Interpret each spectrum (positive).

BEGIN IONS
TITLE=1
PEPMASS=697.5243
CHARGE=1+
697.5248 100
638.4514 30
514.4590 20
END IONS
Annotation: Lipid SM 32:1;O2 (C37H75N2O6P, [M+Na]+); chains and positions are not fixed. Elutes at 5.0 min.
Annotated peaks: 638.4514 C34H66NNaO6P+ (loss of C3H9N); 697.5248 C37H75N2NaO6P+ (precursor)

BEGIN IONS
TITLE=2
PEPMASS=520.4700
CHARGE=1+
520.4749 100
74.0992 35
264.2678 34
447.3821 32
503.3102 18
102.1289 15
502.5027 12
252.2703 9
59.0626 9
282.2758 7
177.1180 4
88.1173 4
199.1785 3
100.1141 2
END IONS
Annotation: Fragments are those of a ceramide. Mass fits Cer 18:1;O2/15:2, C33H61NO3, as [M+H]+. Elutes at 4.8 min.
Annotated peaks: 264.2678 C18H34N+; 447.3821 C29H51O3+ (loss of C4H11N); 520.4749 C33H62NO3+ (precursor)

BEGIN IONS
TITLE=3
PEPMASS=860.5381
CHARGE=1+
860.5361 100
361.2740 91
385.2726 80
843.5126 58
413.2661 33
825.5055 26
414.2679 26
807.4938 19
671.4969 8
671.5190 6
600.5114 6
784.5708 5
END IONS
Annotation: Best ion formula, uncertain: C48H79NO10P+. Elutes at 4.8 min.
Annotated peaks: 361.2740 C23H37O3+; 807.4938 C48H72O8P+ (loss of 2 H2O + NH3); 825.5055 C48H74O9P+ (loss of H2O + NH3); 843.5126 C48H76O10P+ (loss of NH3); 860.5361 C48H79NO10P+ (precursor)

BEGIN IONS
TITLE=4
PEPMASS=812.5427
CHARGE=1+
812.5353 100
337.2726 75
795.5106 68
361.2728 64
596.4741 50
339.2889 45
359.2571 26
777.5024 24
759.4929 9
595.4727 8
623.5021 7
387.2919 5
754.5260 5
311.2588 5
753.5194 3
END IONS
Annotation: Likely formula C44H75O10P ([M+NH4]+, ion C44H79NO10P+). Class: Glycerophospholipids. Elutes at 4.9 min.
Annotated peaks: 311.2588 C19H35O3+; 337.2726 C21H37O3+; 339.2889 C21H39O3+; 359.2571 C23H35O3+; 361.2728 C23H37O3+; 759.4929 C44H72O8P+ (loss of 2 H2O + NH3); 777.5024 C44H74O9P+ (loss of H2O + NH3); 795.5106 C44H76O10P+ (loss of NH3); 812.5353 C44H79NO10P+ (precursor)

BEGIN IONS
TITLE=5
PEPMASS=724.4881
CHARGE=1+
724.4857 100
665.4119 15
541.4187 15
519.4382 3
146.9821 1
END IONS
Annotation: Likely formula C38H72NO8P ([M+Na]+, ion C38H72NNaO8P+). Class: Glycerophospholipids. Elutes at 5.1 min.
Annotated peaks: 146.9821 C2H5NaO4P+; 665.4119 C35H63NaO8P+ (loss of C3H9N); 724.4857 C38H72NNaO8P+ (precursor)

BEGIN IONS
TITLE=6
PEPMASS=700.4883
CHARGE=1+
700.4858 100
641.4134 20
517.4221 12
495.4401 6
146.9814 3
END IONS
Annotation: PC 28:0, C36H72NO8P, [M+Na]+ (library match). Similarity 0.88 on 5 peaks. Elutes at 5.1 min.
Annotated peaks: 146.9814 C2H5NaO4P+; 641.4134 C33H63NaO8P+ (loss of C3H9N); 700.4858 C36H72NNaO8P+ (precursor)

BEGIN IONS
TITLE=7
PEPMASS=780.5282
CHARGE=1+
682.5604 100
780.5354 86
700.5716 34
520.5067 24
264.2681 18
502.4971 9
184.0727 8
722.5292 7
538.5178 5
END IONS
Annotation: [M+H]+ of C40H77NO11S. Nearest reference: SHexCer 18:1;O2/16:0; the fit is partial. Double-bond positions are not determined. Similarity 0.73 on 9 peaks. Elutes at 5.0 min.
Annotated peaks: 264.2681 C18H34N+; 502.4971 C34H64NO+; 520.5067 C34H66NO2+; 538.5178 C34H68NO3+; 682.5604 C40H76NO7+ (loss of H2O4S); 780.5354 C40H78NO11S+ (precursor)

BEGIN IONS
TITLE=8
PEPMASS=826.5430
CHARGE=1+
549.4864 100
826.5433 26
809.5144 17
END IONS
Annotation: Lipid PI 32:1 (C41H77O13P, [M+NH4]+); chains and positions are not fixed. Elutes at 5.1 min.
Annotated peaks: 549.4864 C35H65O4+; 809.5144 C41H78O13P+ (loss of NH3); 826.5433 C41H81NO13P+ (precursor)

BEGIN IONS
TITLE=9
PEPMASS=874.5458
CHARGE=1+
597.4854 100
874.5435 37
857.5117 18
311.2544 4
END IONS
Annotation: phosphatidylinositol; PI 36:5; C45H77O13P; [M+NH4]+. Elutes at 4.8 min.
Annotated peaks: 857.5117 C45H78O13P+ (loss of NH3); 874.5435 C45H81NO13P+ (precursor)

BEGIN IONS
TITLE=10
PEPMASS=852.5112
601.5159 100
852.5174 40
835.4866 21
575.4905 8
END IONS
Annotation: No confident match or formula. Elutes at 4.8 min.

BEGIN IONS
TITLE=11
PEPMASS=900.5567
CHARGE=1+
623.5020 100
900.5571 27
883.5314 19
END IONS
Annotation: Likely formula C47H79O13P ([M+NH4]+, ion C47H83NO13P+). Class: Glycerophospholipids. Elutes at 5.0 min.
Annotated peaks: 883.5314 C47H80O13P+ (loss of NH3); 900.5571 C47H83NO13P+ (precursor)

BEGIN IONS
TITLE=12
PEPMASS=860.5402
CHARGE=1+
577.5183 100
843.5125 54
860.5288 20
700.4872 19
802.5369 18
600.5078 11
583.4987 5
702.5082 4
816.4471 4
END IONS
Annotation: The ion is C46H80NNaO10P+. This ion alone may not settle the call. Elutes at 5.2 min.
Annotated peaks: 843.5125 C46H77NaO10P+ (loss of NH3)

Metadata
Source: Homo sapiens
Genotype: ACADM knockdown (shACADM6)
Strain: GSC 8-11
Material: cultured cells
Study: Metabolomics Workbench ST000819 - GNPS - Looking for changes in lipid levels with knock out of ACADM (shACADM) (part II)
